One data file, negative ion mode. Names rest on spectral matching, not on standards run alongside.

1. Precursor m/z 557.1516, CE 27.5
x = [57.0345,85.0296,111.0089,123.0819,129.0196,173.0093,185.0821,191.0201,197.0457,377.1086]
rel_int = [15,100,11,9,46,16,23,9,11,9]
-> Ion C24H29O15-, likely [M-H]- of C24H30O15; structure open. Confidence 1.00.
Peak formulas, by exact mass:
- 57.0345 C3H5O-
- 85.0296 C4H5O2-
- 111.0089 C5H3O3-
- 123.0819 C8H11O-
- 129.0196 C5H5O4-
- 173.0093 C6H5O6-
- 185.0821 C9H13O4-
- 191.0201 C6H7O7-
- 197.0457 C9H9O5-
- 377.1086 C15H21O11-

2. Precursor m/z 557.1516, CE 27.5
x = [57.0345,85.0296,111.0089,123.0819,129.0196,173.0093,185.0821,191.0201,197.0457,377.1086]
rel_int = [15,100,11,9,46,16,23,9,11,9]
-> Ion C24H29O15-, likely [M-H]- of C24H30O15; structure open. Confidence 1.00.
Peak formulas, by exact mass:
- 57.0345 C3H5O-
- 85.0296 C4H5O2-
- 111.0089 C5H3O3-
- 123.0819 C8H11O-
- 129.0196 C5H5O4-
- 173.0093 C6H5O6-
- 185.0821 C9H13O4-
- 191.0201 C6H7O7-
- 197.0457 C9H9O5-
- 377.1086 C15H21O11-

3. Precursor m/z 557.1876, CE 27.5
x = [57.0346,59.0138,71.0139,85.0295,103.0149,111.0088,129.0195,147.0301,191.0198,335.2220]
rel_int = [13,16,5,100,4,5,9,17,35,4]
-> Ion formula C25H33O14-; adduct and structure open. Confidence 0.92.
Peak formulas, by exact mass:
- 57.0346 C3H5O-
- 59.0138 C2H3O2-
- 71.0139 C3H3O2-
- 85.0295 C4H5O2-
- 111.0088 C5H3O3-
- 129.0195 C5H5O4-
- 147.0301 C5H7O5-
- 191.0198 C6H7O7-

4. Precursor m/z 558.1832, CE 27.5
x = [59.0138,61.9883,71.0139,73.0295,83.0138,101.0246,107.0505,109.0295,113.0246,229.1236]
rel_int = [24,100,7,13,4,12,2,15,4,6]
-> The ion is best explained as C24H32NO14-.
Peak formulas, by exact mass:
- 59.0138 C2H3O2-
- 71.0139 C3H3O2-
- 73.0295 C3H5O2-
- 101.0246 C4H5O3-
- 109.0295 C6H5O2-
- 113.0246 C5H5O3-
- 229.1236 C15H17O2-

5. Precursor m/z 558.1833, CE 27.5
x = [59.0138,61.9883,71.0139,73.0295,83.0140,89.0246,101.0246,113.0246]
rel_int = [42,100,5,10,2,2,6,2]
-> Precursor ion composition C24H32NO14-; no structure assigned.
Peak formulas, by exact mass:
- 59.0138 C2H3O2-
- 71.0139 C3H3O2-
- 73.0295 C3H5O2-
- 101.0246 C4H5O3-

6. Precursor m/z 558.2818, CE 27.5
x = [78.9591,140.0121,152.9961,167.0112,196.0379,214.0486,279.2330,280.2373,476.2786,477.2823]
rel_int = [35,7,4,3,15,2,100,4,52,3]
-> Unassigned.

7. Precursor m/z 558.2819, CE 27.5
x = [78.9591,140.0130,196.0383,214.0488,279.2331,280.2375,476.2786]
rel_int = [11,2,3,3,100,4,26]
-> No annotation.

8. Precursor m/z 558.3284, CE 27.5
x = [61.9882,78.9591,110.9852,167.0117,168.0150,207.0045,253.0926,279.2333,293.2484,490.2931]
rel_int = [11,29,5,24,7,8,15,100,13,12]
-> Not annotated.

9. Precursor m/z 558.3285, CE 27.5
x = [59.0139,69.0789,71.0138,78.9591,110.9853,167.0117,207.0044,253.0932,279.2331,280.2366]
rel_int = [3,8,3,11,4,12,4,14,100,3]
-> Unknown.

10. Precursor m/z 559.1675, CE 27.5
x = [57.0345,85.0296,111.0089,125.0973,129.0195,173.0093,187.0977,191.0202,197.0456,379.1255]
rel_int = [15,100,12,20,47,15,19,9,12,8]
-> Ion C24H31O15-, likely [M-H]- of C24H32O15; structure open. Confidence 1.00.
Peak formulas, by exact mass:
- 57.0345 C3H5O-
- 85.0296 C4H5O2-
- 111.0089 C5H3O3-
- 125.0973 C8H13O-
- 129.0195 C5H5O4-
- 173.0093 C6H5O6-
- 187.0977 C9H15O4-
- 191.0202 C6H7O7-
- 197.0456 C9H9O5-
- 379.1255 C15H23O11-

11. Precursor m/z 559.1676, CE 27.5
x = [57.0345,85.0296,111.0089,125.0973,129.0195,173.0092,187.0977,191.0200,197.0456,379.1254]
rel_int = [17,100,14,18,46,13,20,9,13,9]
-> Ion C24H31O15-, likely [M-H]- of C24H32O15; structure open. Confidence 1.00.
Peak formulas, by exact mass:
- 57.0345 C3H5O-
- 85.0296 C4H5O2-
- 111.0089 C5H3O3-
- 125.0973 C8H13O-
- 129.0195 C5H5O4-
- 173.0092 C6H5O6-
- 187.0977 C9H15O4-
- 191.0200 C6H7O7-
- 197.0456 C9H9O5-
- 379.1254 C15H23O11-

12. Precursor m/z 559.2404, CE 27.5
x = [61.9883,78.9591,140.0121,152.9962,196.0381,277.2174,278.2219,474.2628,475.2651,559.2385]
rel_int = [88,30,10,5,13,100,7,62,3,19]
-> Unknown.

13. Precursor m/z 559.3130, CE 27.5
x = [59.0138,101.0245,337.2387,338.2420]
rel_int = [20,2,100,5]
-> Ion C28H47O11-, likely [M+CH3COO]- of C26H44O9; structure open. Confidence 0.98.
Peak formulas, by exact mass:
- 59.0138 C2H3O2-
- 337.2387 C20H33O4-

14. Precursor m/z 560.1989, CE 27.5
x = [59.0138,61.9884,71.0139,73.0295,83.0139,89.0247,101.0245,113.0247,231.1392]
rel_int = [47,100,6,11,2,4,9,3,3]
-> Precursor ion composition C24H34NO14-; no structure assigned.
Peak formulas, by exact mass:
- 59.0138 C2H3O2-
- 71.0139 C3H3O2-
- 73.0295 C3H5O2-
- 89.0247 C3H5O3-
- 101.0245 C4H5O3-

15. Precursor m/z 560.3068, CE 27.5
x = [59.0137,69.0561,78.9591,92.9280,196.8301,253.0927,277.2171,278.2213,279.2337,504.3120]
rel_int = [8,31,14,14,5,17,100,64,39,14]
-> No annotation.

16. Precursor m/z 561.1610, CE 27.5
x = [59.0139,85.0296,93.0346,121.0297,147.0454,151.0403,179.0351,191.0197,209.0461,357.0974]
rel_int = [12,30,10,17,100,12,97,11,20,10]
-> Ion formula C27H29O13-; adduct and structure open. Confidence 0.97.
Peak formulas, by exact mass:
- 59.0139 C2H3O2-
- 85.0296 C4H5O2-
- 93.0346 C6H5O-
- 121.0297 C7H5O2-
- 147.0454 C9H7O2-
- 151.0403 C8H7O3-
- 179.0351 C9H7O4-
- 191.0197 C6H7O7-
- 209.0461 C10H9O5-
- 357.0974 C19H17O7-

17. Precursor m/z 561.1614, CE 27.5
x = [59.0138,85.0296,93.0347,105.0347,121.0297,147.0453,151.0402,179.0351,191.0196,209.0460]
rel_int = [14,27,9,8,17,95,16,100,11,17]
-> Ion formula C27H29O13-; adduct and structure open. Confidence 0.97.
Peak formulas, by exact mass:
- 59.0138 C2H3O2-
- 85.0296 C4H5O2-
- 93.0347 C6H5O-
- 105.0347 C7H5O-
- 121.0297 C7H5O2-
- 147.0453 C9H7O2-
- 151.0402 C8H7O3-
- 179.0351 C9H7O4-
- 191.0196 C6H7O7-
- 209.0460 C10H9O5-

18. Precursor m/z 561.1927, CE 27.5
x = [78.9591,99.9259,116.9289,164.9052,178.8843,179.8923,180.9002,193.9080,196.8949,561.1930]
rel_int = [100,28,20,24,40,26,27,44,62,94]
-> Not annotated.

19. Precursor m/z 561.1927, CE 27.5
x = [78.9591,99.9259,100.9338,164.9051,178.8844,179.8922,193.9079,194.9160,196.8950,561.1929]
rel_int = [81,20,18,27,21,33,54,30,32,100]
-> No annotation.

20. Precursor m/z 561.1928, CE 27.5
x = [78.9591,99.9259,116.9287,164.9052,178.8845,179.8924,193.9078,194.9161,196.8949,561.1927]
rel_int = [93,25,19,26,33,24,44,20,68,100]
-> No annotation.

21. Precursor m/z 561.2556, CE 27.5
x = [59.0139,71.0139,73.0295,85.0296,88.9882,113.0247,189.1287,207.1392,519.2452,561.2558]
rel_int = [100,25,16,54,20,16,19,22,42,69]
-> Ion formula C26H41O13-; adduct and structure open. Confidence 0.99.
Peak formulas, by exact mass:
- 59.0139 C2H3O2-
- 71.0139 C3H3O2-
- 73.0295 C3H5O2-
- 85.0296 C4H5O2-
- 88.9882 C2HO4-
- 113.0247 C5H5O3-
- 189.1287 C13H17O-
- 207.1392 C13H19O2-
- 519.2452 C24H39O12- (C2H2O lost)
- 561.2558 precursor

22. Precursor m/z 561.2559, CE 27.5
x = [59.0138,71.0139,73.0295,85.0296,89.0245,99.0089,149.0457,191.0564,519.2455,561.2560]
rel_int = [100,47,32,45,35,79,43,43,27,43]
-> Ion formula C26H41O13-; adduct and structure open. Confidence 0.99.
Peak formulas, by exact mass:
- 59.0138 C2H3O2-
- 71.0139 C3H3O2-
- 73.0295 C3H5O2-
- 85.0296 C4H5O2-
- 89.0245 C3H5O3-
- 99.0089 C4H3O3-
- 149.0457 C5H9O5-
- 191.0564 C7H11O6-
- 519.2455 C24H39O12- (C2H2O lost)
- 561.2560 precursor

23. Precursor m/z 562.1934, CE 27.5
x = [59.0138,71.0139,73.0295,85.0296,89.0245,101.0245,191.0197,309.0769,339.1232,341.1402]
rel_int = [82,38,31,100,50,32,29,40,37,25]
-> Ion formula probably C27H32NO12-. Confidence 0.78.
Peak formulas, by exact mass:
- 59.0138 C2H3O2-
- 71.0139 C3H3O2-
- 73.0295 C3H5O2-
- 85.0296 C4H5O2-
- 89.0245 C3H5O3-
- 101.0245 C4H5O3-
- 191.0197 C6H7O7-
- 309.0769 C18H13O5-
- 339.1232 C20H19O5-
- 341.1402 C20H21O5-

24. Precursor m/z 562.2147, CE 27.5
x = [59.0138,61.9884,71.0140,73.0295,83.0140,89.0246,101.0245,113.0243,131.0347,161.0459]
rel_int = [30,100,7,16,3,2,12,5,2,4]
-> Precursor ion composition C24H36NO14-; no structure assigned.
Peak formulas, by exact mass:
- 59.0138 C2H3O2-
- 71.0140 C3H3O2-
- 73.0295 C3H5O2-
- 101.0245 C4H5O3-
- 113.0243 C5H5O3-

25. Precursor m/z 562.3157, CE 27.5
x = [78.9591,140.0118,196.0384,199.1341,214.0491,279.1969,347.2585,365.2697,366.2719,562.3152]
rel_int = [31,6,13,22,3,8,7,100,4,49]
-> Ion C27H49NO9P-, likely [M-H]- of C27H50NO9P; structure open. Class: Glycerophospholipids. Confidence 0.97.
Peak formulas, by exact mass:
- 78.9591 O3P-
- 140.0118 C2H7NO4P-
- 196.0384 C5H11NO5P-
- 199.1341 C11H19O3-
- 279.1969 C17H27O3-
- 347.2585 C22H35O3-
- 365.2697 C22H37O4-
- 562.3152 precursor

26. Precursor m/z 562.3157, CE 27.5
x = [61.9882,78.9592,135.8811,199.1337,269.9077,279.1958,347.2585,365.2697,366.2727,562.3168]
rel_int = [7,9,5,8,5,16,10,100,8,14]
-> Ion C27H49NO9P-, likely [M-H]- of C27H50NO9P; structure open. Confidence 0.95.
Peak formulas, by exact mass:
- 78.9592 O3P-
- 199.1337 C11H19O3-
- 347.2585 C22H35O3-
- 365.2697 C22H37O4-
- 562.3168 precursor

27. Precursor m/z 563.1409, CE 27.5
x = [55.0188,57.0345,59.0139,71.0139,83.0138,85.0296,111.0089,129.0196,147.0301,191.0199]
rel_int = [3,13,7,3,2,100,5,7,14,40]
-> Ion formula probably C26H27O14-. Confidence 0.61.
Peak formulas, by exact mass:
- 57.0345 C3H5O-
- 59.0139 C2H3O2-
- 85.0296 C4H5O2-
- 111.0089 C5H3O3-
- 129.0196 C5H5O4-
- 147.0301 C5H7O5-
- 191.0199 C6H7O7-

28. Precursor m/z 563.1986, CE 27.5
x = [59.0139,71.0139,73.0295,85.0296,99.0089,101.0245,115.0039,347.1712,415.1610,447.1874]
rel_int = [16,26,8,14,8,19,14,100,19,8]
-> Ion formula probably C24H35O15-. Confidence 0.85.
Peak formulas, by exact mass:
- 59.0139 C2H3O2-
- 71.0139 C3H3O2-
- 73.0295 C3H5O2-
- 85.0296 C4H5O2-
- 99.0089 C4H3O3-
- 101.0245 C4H5O3-
- 115.0039 C4H3O4-
- 347.1712 C16H27O8-
- 415.1610 C19H27O10-
- 447.1874 C20H31O11-

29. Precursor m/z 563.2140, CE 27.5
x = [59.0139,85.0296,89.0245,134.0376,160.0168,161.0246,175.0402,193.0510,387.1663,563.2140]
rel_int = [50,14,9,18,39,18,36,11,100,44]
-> Ion formula C28H35O12-; adduct and structure open. Confidence 1.00.
Peak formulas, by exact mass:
- 59.0139 C2H3O2-
- 85.0296 C4H5O2-
- 89.0245 C3H5O3-
- 134.0376 C8H6O2-•
- 161.0246 C9H5O3-
- 175.0402 C10H7O3-
- 193.0510 C10H9O4-
- 387.1663 C18H27O9-
- 563.2140 precursor

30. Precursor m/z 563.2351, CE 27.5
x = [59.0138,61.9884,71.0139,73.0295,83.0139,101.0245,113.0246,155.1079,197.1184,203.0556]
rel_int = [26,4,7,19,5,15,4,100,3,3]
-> Ion formula C25H39O14-; adduct and structure open. Confidence 0.98.
Peak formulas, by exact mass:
- 59.0138 C2H3O2-
- 71.0139 C3H3O2-
- 73.0295 C3H5O2-
- 83.0139 C4H3O2-
- 101.0245 C4H5O3-
- 155.1079 C9H15O2-

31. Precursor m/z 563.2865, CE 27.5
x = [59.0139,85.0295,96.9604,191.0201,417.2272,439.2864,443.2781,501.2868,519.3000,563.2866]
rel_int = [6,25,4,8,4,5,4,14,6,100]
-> Ion formula C30H43O10-; adduct and structure open. Confidence 0.92.
Peak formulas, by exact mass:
- 59.0139 C2H3O2-
- 85.0295 C4H5O2-
- 191.0201 C6H7O7-
- 439.2864 C28H39O4-
- 501.2868 C29H41O7- (CH2O3 lost)
- 563.2866 precursor

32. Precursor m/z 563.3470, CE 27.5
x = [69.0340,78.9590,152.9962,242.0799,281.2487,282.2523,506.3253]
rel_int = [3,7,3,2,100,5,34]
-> Ion C27H52N2O8P-, likely [M-H]- of C27H53N2O8P; structure open. Confidence 0.97.
Peak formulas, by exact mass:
- 78.9590 O3P-
- 281.2487 C18H33O2-
- 506.3253 C25H49NO7P- (C2H3NO lost)
Candidates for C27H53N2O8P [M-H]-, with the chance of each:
- CCCCCCCCC=CCCCCCCCC(=O)OCC(COP(=O)(O)OCCN(C)C)OC(=O)NC (in silico): 0.13
- other: 0.87

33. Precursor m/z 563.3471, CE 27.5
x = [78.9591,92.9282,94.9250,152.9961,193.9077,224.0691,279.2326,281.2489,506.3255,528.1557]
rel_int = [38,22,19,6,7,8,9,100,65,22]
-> Ion C27H52N2O8P-, likely [M-H]- of C27H53N2O8P; structure open. Confidence 0.92.
Peak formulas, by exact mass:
- 78.9591 O3P-
- 152.9961 C3H6O5P-
- 224.0691 C7H15NO5P-
- 279.2326 C18H31O2-
- 281.2489 C18H33O2-
- 506.3255 C25H49NO7P- (C2H3NO lost)
Candidates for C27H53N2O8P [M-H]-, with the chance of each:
- CCCCCCCCC=CCCCCCCCC(=O)OCC(COP(=O)(O)OCCN(C)C)OC(=O)NC (in silico): 0.13
- other: 0.87

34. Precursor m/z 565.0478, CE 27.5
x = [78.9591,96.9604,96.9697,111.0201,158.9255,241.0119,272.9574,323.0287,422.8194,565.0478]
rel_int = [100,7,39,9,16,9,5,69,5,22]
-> Putatively Uridine diphosphate glucose (C15H24N2O17P2, [M-H]-): O=c1ccn(C2OC(COP(=O)(O)OP(=O)(O)OC3OC(CO)C(O)C(O)C3O)C(O)C2O)c(=O)[nH]1 No standard was run, so an isomer is possible.
Peak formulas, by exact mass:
- 78.9591 O3P-
- 96.9697 H2O4P-
- 111.0201 C4H3N2O2-
- 241.0119 C6H10O8P-
- 272.9574 C5H7O9P2-
- 323.0287 C9H12N2O9P-
- 565.0478 precursor

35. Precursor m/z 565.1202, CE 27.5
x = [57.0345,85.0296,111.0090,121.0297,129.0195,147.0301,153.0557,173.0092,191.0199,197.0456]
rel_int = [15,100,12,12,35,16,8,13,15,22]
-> Ion C25H25O15-, likely [M-H]- of C25H26O15; structure open. Confidence 0.98.
Peak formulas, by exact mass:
- 57.0345 C3H5O-
- 85.0296 C4H5O2-
- 111.0090 C5H3O3-
- 121.0297 C7H5O2-
- 129.0195 C5H5O4-
- 147.0301 C5H7O5-
- 153.0557 C8H9O3-
- 173.0092 C6H5O6-
- 191.0199 C6H7O7-
- 197.0456 C9H9O5-
Candidates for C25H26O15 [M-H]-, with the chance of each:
- COc1cc(C=CC(=O)OC(C(=O)O)C(O)C(O)C(OC(=O)c2cc(OC)c(O)c(OC)c2)C(=O)O)ccc1O (in silico): 0.09
- COc1cc(C=CC(=O)OC(C(O)C(=O)O)C(O)C(OC(=O)c2cc(OC)c(O)c(OC)c2)C(=O)O)ccc1O (in silico): 0.04
- COc1cc(C=CC(=O)OC(C(OC(=O)c2cc(OC)c(O)c(OC)c2)C(=O)O)C(O)C(O)C(=O)O)ccc1O (in silico): 0.03
- other: 0.84

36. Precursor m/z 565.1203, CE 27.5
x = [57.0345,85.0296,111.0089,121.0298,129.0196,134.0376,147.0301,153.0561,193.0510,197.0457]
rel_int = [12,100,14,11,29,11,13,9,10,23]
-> Ion C25H25O15-, likely [M-H]- of C25H26O15; structure open. Confidence 0.99.
Peak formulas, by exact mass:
- 57.0345 C3H5O-
- 85.0296 C4H5O2-
- 111.0089 C5H3O3-
- 121.0298 C7H5O2-
- 129.0196 C5H5O4-
- 134.0376 C8H6O2-•
- 147.0301 C5H7O5-
- 153.0561 C8H9O3-
- 193.0510 C10H9O4-
- 197.0457 C9H9O5-
Candidates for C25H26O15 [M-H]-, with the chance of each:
- COc1cc(C=CC(=O)OC(C(=O)O)C(O)C(O)C(OC(=O)c2cc(OC)c(O)c(OC)c2)C(=O)O)ccc1O (in silico): 0.09
- COc1cc(C=CC(=O)OC(C(O)C(=O)O)C(O)C(OC(=O)c2cc(OC)c(O)c(OC)c2)C(=O)O)ccc1O (in silico): 0.04
- COc1cc(C=CC(=O)OC(C(OC(=O)c2cc(OC)c(O)c(OC)c2)C(=O)O)C(O)C(O)C(=O)O)ccc1O (in silico): 0.03
- other: 0.84

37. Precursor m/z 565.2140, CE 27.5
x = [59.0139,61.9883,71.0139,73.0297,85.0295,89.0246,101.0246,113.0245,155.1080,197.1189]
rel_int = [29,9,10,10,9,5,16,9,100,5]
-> Ion formula probably C24H37O15-. Confidence 0.81.
Peak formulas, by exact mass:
- 59.0139 C2H3O2-
- 71.0139 C3H3O2-
- 73.0297 C3H5O2-
- 85.0295 C4H5O2-
- 89.0246 C3H5O3-
- 101.0246 C4H5O3-
- 113.0245 C5H5O3-
- 155.1080 C9H15O2-
- 197.1189 C11H17O3-

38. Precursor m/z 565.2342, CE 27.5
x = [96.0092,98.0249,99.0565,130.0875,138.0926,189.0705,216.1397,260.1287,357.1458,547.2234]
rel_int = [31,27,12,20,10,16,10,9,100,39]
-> Level 4: C34H34N2O6 | [M-H]-.
Peak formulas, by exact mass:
- 96.0092 C4H2NO2-
- 98.0249 C4H4NO2-
- 99.0565 C4H7N2O-
- 130.0875 C6H12NO2-
- 138.0926 C8H12NO-
- 189.0705 C15H9-
- 216.1397 C14H18NO-
- 260.1287 C15H18NO3-
- 357.1458 C19H21N2O5-
- 547.2234 C34H31N2O5- (H2O lost)

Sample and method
Organism listed for the study: Leonurus japonicus
Mass spectrometer: Q Exactive
Dataset: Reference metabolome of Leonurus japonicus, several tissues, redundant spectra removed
